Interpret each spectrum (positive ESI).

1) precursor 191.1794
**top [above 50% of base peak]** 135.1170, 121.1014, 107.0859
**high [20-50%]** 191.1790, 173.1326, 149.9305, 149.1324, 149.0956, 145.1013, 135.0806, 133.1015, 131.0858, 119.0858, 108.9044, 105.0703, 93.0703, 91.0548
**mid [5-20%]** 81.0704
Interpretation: The ion is C14H23+. RT = 580 s.
Peaks:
191.1790: precursor
149.1324: C11H17+ (loss of C3H6)
135.1170: C10H15+ (loss of C4H8)
133.1015: C10H13+ (loss of C4H10)
121.1014: C9H13+ (loss of C5H10)
119.0858: C9H11+ (loss of C5H12)
107.0859: C8H11+ (loss of C6H12)
105.0703: C8H9+ (loss of C6H14)
93.0703: C7H9+ (loss of C7H14)
91.0548: C7H7+
81.0704: C6H9+

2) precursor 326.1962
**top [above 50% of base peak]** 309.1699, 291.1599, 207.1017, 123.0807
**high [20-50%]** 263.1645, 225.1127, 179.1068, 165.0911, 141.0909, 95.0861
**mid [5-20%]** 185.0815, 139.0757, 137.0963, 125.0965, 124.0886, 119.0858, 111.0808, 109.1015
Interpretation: Ion C17H28NO5+, likely [M+NH4]+ of C17H24O5; structure open. RT = 587 s.
Peaks:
309.1699: C17H25O5+ (loss of NH3)
291.1599: C17H23O4+ (loss of H2O + NH3)
263.1645: C16H23O3+ (loss of CH5NO2)
225.1127: C12H17O4+
207.1017: C12H15O3+
185.0815: C9H13O4+
179.1068: C11H15O2+
165.0911: C10H13O2+
141.0909: C8H13O2+
139.0757: C8H11O2+
137.0963: C9H13O+
125.0965: C8H13O+
123.0807: C8H11O+
119.0858: C9H11+
111.0808: C7H11O+
109.1015: C8H13+
95.0861: C7H11+

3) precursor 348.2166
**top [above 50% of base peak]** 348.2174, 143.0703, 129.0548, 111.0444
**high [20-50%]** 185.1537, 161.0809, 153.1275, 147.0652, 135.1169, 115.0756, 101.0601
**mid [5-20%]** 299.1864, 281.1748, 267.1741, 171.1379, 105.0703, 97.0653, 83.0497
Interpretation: The ion is C20H30NO4+. RT = 580 s.
Peaks:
348.2174: precursor
281.1748: C16H25O4+ (loss of C4H5N)
267.1741: C19H23O+ (loss of CH7NO3)
185.1537: C11H21O2+
171.1379: C10H19O2+
161.0809: C7H13O4+
153.1275: C10H17O+
147.0652: C6H11O4+
143.0703: C7H11O3+
135.1169: C10H15+
129.0548: C6H9O3+
115.0756: C6H11O2+
111.0444: C6H7O2+
105.0703: C8H9+
101.0601: C5H9O2+
97.0653: C6H9O+
83.0497: C5H7O+

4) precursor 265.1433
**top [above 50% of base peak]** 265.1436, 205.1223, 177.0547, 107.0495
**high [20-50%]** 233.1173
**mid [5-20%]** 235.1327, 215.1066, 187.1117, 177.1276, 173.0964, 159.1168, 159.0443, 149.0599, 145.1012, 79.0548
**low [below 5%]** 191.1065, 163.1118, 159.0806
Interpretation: The ion is C15H21O4+. RT = 587 s.
Peaks:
265.1436: precursor
235.1327: C14H19O3+ (loss of CH2O)
233.1173: C14H17O3+ (loss of CH4O)
215.1066: C14H15O2+ (loss of CH6O2)
205.1223: C13H17O2+ (loss of C2H4O2)
191.1065: C12H15O2+ (loss of C3H6O2)
187.1117: C13H15O+ (loss of C2H6O3)
177.1276: C12H17O+ (loss of C3H4O3)
177.0547: C10H9O3+ (loss of C5H12O)
173.0964: C12H13O+ (loss of C3H8O3)
163.1118: C11H15O+
159.1168: C12H15+
159.0806: C11H11O+
149.0599: C9H9O2+
145.1012: C11H13+
107.0495: C7H7O+
79.0548: C6H7+

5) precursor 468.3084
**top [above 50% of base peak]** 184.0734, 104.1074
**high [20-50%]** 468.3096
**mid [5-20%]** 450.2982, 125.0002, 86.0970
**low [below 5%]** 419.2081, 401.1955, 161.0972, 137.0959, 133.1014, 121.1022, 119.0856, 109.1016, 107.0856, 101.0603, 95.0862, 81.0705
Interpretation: [M+H]+ of LPC 14:0, C22H46NO7P (rule-based lipid annotation). Branching and the place of the chain on the backbone are not determined. RT = 583 s.
Peaks:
468.3096: precursor
450.2982: C22H45NO6P+ (loss of H2O)
184.0734: C5H15NO4P+
125.0002: C2H6O4P+
104.1074: C5H14NO+
86.0970: C5H12N+

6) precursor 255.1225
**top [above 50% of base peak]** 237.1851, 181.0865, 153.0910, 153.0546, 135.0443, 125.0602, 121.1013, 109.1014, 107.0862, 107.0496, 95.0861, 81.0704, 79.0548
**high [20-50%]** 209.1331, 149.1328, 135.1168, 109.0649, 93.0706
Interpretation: The ion is C13H19O5+. RT = 583 s.
Peaks:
181.0865: C10H13O3+ (loss of C3H6O2)
153.0910: C9H13O2+
153.0546: C8H9O3+
149.1328: C11H17+
135.1168: C10H15+
135.0443: C8H7O2+
125.0602: C7H9O2+
121.1013: C9H13+
109.1014: C8H13+
109.0649: C7H9O+
107.0862: C8H11+
107.0496: C7H7O+
95.0861: C7H11+
93.0706: C7H9+
81.0704: C6H9+
79.0548: C6H7+

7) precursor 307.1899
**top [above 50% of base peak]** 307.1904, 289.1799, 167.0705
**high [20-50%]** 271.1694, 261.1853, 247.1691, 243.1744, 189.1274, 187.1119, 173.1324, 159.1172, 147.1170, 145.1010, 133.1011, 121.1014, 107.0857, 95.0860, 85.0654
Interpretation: The ion is C18H27O4+. RT = 577 s.
Peaks:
307.1904: precursor
289.1799: C18H25O3+ (loss of H2O)
271.1694: C18H23O2+ (loss of 2 H2O)
261.1853: C17H25O2+ (loss of CH2O2)
247.1691: C16H23O2+ (loss of C2H4O2)
243.1744: C17H23O+ (loss of CH2O2 + H2O)
189.1274: C13H17O+
187.1119: C13H15O+
173.1324: C13H17+
167.0705: C9H11O3+
159.1172: C12H15+
147.1170: C11H15+
145.1010: C11H13+
133.1011: C10H13+
121.1014: C9H13+
107.0857: C8H11+
95.0860: C7H11+
85.0654: C5H9O+

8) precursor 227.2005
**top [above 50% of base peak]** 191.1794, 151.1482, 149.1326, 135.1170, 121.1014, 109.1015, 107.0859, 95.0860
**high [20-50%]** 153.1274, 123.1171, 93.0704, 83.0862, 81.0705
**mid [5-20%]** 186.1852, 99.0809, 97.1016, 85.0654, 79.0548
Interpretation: The ion is C14H27O2+. RT = 582 s.
Peaks:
191.1794: C14H23+ (loss of 2 H2O)
153.1274: C10H17O+ (loss of C4H10O)
151.1482: C11H19+ (loss of C3H8O2)
149.1326: C11H17+ (loss of C3H10O2)
123.1171: C9H15+
121.1014: C9H13+
109.1015: C8H13+
107.0859: C8H11+
99.0809: C6H11O+
97.1016: C7H13+
95.0860: C7H11+
93.0704: C7H9+
85.0654: C5H9O+
83.0862: C6H11+
81.0705: C6H9+
79.0548: C6H7+

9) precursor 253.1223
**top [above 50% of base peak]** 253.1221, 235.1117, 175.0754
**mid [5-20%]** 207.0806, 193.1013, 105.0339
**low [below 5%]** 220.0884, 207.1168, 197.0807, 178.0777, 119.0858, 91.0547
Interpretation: Ion C17H17O2+, likely [M+H]+ of C17H16O2; structure open. RT = 586 s.
Peaks:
253.1221: precursor
235.1117: C17H15O+ (loss of H2O)
207.0806: C15H11O+ (loss of C2H6O)
193.1013: C15H13+ (loss of C2H4O2)
175.0754: C11H11O2+ (loss of C6H6)
105.0339: C7H5O+

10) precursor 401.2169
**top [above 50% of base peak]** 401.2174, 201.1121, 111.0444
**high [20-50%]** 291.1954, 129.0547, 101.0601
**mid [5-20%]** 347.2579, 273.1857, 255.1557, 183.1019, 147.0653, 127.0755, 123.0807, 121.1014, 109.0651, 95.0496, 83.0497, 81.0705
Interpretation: The ion is C20H33O8+. RT = 584 s.
Peaks:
401.2174: precursor
291.1954: C18H27O3+
273.1857: C18H25O2+
201.1121: C10H17O4+
183.1019: C10H15O3+
147.0653: C6H11O4+
129.0547: C6H9O3+
127.0755: C7H11O2+
123.0807: C8H11O+
121.1014: C9H13+
111.0444: C6H7O2+
109.0651: C7H9O+
101.0601: C5H9O2+
95.0496: C6H7O+
83.0497: C5H7O+
81.0705: C6H9+

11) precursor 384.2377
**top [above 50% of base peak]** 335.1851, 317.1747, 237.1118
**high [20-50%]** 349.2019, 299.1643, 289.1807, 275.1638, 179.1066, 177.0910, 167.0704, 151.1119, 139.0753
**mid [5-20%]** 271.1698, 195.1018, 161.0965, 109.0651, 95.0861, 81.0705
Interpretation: Ion C20H34NO6+, likely [M+NH4]+ of C20H30O6; structure open. RT = 584 s.
Peaks:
349.2019: C20H29O5+ (loss of H2O + NH3)
317.1747: C19H25O4+ (loss of CH9NO2)
299.1643: C19H23O3+ (loss of CH11NO3)
289.1807: C18H25O3+ (loss of C2H9NO3)
271.1698: C18H23O2+
237.1118: C13H17O4+
195.1018: C11H15O3+
179.1066: C11H15O2+
177.0910: C11H13O2+
167.0704: C9H11O3+
161.0965: C11H13O+
151.1119: C10H15O+
139.0753: C8H11O2+
109.0651: C7H9O+
95.0861: C7H11+
81.0705: C6H9+

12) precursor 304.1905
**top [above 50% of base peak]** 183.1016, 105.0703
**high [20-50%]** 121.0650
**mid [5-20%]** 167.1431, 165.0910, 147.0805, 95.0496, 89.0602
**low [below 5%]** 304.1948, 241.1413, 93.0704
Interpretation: The ion is C18H26NO3+. Likely class: Benzene and substituted derivatives. RT = 580 s.
Peaks:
304.1948: precursor
183.1016: C10H15O3+
167.1431: C11H19O+
165.0910: C10H13O2+
147.0805: C10H11O+
121.0650: C8H9O+
105.0703: C8H9+
95.0496: C6H7O+

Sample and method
Source given for the study: environmental samples
Acquired on: Q Exactive
Preparation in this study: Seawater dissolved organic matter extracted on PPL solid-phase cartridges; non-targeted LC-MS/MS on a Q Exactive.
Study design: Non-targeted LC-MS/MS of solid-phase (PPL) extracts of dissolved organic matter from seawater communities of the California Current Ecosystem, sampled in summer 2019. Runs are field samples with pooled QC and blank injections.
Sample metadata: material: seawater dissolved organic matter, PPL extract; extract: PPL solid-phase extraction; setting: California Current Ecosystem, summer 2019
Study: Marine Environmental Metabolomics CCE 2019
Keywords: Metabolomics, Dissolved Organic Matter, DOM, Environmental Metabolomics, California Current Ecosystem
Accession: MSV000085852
